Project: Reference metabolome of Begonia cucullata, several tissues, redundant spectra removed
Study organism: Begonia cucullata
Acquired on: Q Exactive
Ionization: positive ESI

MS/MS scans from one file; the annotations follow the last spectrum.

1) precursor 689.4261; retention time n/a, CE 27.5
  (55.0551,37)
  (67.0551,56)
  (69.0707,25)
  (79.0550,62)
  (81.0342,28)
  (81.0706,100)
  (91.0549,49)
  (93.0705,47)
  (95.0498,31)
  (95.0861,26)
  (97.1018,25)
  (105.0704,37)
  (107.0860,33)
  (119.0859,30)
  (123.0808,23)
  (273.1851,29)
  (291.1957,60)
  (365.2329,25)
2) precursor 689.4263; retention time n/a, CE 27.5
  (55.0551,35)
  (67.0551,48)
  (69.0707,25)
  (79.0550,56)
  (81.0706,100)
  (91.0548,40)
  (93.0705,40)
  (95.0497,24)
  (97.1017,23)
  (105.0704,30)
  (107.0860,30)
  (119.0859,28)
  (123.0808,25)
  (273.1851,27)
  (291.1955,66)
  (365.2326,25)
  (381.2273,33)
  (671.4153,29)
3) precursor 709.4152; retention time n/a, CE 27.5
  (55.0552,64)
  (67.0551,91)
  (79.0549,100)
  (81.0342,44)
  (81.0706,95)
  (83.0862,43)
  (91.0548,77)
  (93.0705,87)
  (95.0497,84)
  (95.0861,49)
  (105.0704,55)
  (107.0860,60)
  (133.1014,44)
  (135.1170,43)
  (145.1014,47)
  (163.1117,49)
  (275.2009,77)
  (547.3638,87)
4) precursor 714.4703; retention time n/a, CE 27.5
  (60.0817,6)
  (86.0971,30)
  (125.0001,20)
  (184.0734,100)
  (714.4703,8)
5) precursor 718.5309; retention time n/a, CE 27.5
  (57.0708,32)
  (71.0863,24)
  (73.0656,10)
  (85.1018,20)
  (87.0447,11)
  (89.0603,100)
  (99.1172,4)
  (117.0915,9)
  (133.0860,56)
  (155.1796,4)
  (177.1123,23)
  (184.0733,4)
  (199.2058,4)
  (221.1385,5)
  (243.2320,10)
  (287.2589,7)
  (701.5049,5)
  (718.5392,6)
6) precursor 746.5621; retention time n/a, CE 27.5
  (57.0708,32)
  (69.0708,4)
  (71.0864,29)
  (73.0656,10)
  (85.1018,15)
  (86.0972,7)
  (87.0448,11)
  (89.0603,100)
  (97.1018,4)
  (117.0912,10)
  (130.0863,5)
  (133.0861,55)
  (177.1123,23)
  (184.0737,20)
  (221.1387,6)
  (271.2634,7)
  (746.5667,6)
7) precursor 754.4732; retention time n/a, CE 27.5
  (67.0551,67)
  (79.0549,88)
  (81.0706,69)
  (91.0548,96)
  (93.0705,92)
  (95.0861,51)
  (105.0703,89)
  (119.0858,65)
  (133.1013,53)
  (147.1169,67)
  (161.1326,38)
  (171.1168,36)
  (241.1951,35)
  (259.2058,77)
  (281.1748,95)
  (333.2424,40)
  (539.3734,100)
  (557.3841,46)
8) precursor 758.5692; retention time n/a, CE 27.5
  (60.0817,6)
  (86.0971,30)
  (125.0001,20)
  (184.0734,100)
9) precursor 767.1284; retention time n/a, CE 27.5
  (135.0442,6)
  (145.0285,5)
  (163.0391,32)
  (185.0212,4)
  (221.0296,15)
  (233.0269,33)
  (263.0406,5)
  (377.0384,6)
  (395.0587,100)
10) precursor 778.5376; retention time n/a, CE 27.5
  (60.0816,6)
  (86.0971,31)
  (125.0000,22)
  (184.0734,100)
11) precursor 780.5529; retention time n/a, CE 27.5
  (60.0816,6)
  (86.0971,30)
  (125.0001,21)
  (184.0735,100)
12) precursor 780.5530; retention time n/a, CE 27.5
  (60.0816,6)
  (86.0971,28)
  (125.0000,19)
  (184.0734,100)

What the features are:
1 (689.4261): Composition C39H61O10+; not identified further. Confidence 0.98.
Peaks: 55.0551 C4H7+ | 67.0551 C5H7+ | 69.0707 C5H9+ | 79.0550 C6H7+ | 81.0342 C5H5O+ | 81.0706 C6H9+ | 91.0549 C7H7+ | 93.0705 C7H9+ | 95.0498 C6H7O+ | 95.0861 C7H11+ | 97.1018 C7H13+ | 105.0704 C8H9+ | 107.0860 C8H11+ | 119.0859 C9H11+ | 123.0808 C8H11O+ | 273.1851 C18H25O2+ | 291.1957 C18H27O3+ | 365.2329 C21H33O5+
2 (689.4263): Composition C39H61O10+; not identified further.
Peaks: 55.0551 C4H7+ | 67.0551 C5H7+ | 69.0707 C5H9+ | 79.0550 C6H7+ | 81.0706 C6H9+ | 91.0548 C7H7+ | 93.0705 C7H9+ | 95.0497 C6H7O+ | 97.1017 C7H13+ | 105.0704 C8H9+ | 107.0860 C8H11+ | 119.0859 C9H11+ | 123.0808 C8H11O+ | 273.1851 C18H25O2+ | 291.1955 C18H27O3+ | 365.2326 C21H33O5+ | 381.2273 C21H33O6+ | 671.4153 C39H59O9+ loss of H2O
3 (709.4152): Composition C38H61O12+; not identified further. Confidence 0.90.
Peaks: 55.0552 C4H7+ | 67.0551 C5H7+ | 79.0549 C6H7+ | 81.0342 C5H5O+ | 81.0706 C6H9+ | 83.0862 C6H11+ | 91.0548 C7H7+ | 93.0705 C7H9+ | 95.0497 C6H7O+ | 95.0861 C7H11+ | 105.0704 C8H9+ | 107.0860 C8H11+ | 133.1014 C10H13+ | 135.1170 C10H15+ | 145.1014 C11H13+ | 163.1117 C11H15O+ | 275.2009 C18H27O2+ | 547.3638 C32H51O7+
4 (714.4703): Composition C38H69NO9P+; not identified further.
Peaks: 60.0817 C3H10N+ | 86.0971 C5H12N+ | 125.0001 C2H6O4P+ | 184.0734 C5H15NO4P+ | 714.4703 precursor
5 (718.5309): Ion C35H76NO13+, likely [M+NH4]+ of C35H72O13; structure open. Class: Organooxygen compounds. Confidence 0.99.
Possible structures for C35H72O13 [M+NH4]+ (probability): 0.48 CCCCCCCCCCCOCCOCCOCCOCCOCCOCCOCCOCCOCCOCCOCCOCCO | 0.52 something else
Peaks: 57.0708 C4H9+ | 71.0863 C5H11+ | 73.0656 C4H9O+ | 85.1018 C6H13+ | 87.0447 C4H7O2+ | 89.0603 C4H9O2+ | 99.1172 C7H15+ | 117.0915 C6H13O2+ | 133.0860 C6H13O3+ | 155.1796 C11H23+ | 177.1123 C8H17O4+ | 199.2058 C13H27O+ | 221.1385 C10H21O5+ | 243.2320 C15H31O2+ | 287.2589 C17H35O3+ | 701.5049 C35H73O13+ loss of NH3 | 718.5392 precursor
6 (746.5621): Ion C37H80NO13+, likely [M+NH4]+ of C37H76O13; structure open. Class: Organooxygen compounds.
Possible structures for C37H76O13 [M+NH4]+ (probability): 0.30 CCCCCCCCCCCCCOCCOCCOCCOCCOCCOCCOCCOCCOCCOCCOCCOCCO | 0.06 CC(C)CCCCCCCCCCOCCOCCOCCOCCOCCOCCOCCOCCOCCOCCOCCOCCO | 0.64 something else
Peaks: 57.0708 C4H9+ | 69.0708 C5H9+ | 71.0864 C5H11+ | 73.0656 C4H9O+ | 85.1018 C6H13+ | 87.0448 C4H7O2+ | 89.0603 C4H9O2+ | 97.1018 C7H13+ | 117.0912 C6H13O2+ | 133.0861 C6H13O3+ | 177.1123 C8H17O4+ | 184.0737 C9H12O4+• | 221.1387 C10H21O5+ | 271.2634 C17H35O2+ | 746.5667 precursor
7 (754.4732): Formula C40H64O12 ([M+NH4]+), rings plus double bonds: 9. No structure assigned.
Peaks: 67.0551 C5H7+ | 79.0549 C6H7+ | 81.0706 C6H9+ | 91.0548 C7H7+ | 93.0705 C7H9+ | 95.0861 C7H11+ | 105.0703 C8H9+ | 119.0858 C9H11+ | 133.1013 C10H13+ | 147.1169 C11H15+ | 161.1326 C12H17+ | 171.1168 C13H15+ | 241.1951 C18H25+ | 259.2058 C18H27O+ | 281.1748 C16H25O4+ | 333.2424 C21H33O3+ | 557.3841 C34H53O6+
8 (758.5692): Level 3: PC 34:2 | C42H80NO8P | [M+H]+.
Peaks: 60.0817 C3H10N+ | 86.0971 C5H12N+ | 125.0001 C2H6O4P+ | 184.0734 C5H15NO4P+
9 (767.1284): Composition C30H32NaO22+; not identified further. Class: Organooxygen compounds. Confidence 0.97.
Peaks: 135.0442 C8H7O2+ | 145.0285 C9H5O2+ | 163.0391 C9H7O3+ | 185.0212 C9H6NaO3+ | 221.0296 C7H9O8+ | 233.0269 C6H10NaO8+ | 263.0406 C9H11O9+ | 395.0587 C15H16NaO11+
10 (778.5376): PC 36:6, C44H76NO8P, [M+H]+; phosphatidylcholine by its class-specific fragments.
Peaks: 60.0816 C3H10N+ | 86.0971 C5H12N+ | 125.0000 C2H6O4P+ | 184.0734 C5H15NO4P+
11 (780.5529): [M+H]+ of PC 36:5, C44H78NO8P (rule-based lipid annotation).
Peaks: 60.0816 C3H10N+ | 86.0971 C5H12N+ | 125.0001 C2H6O4P+ | 184.0735 C5H15NO4P+
12 (780.5530): [M+H]+ of PC 36:5, C44H78NO8P (rule-based lipid annotation).
Peaks: 60.0816 C3H10N+ | 86.0971 C5H12N+ | 125.0000 C2H6O4P+ | 184.0734 C5H15NO4P+
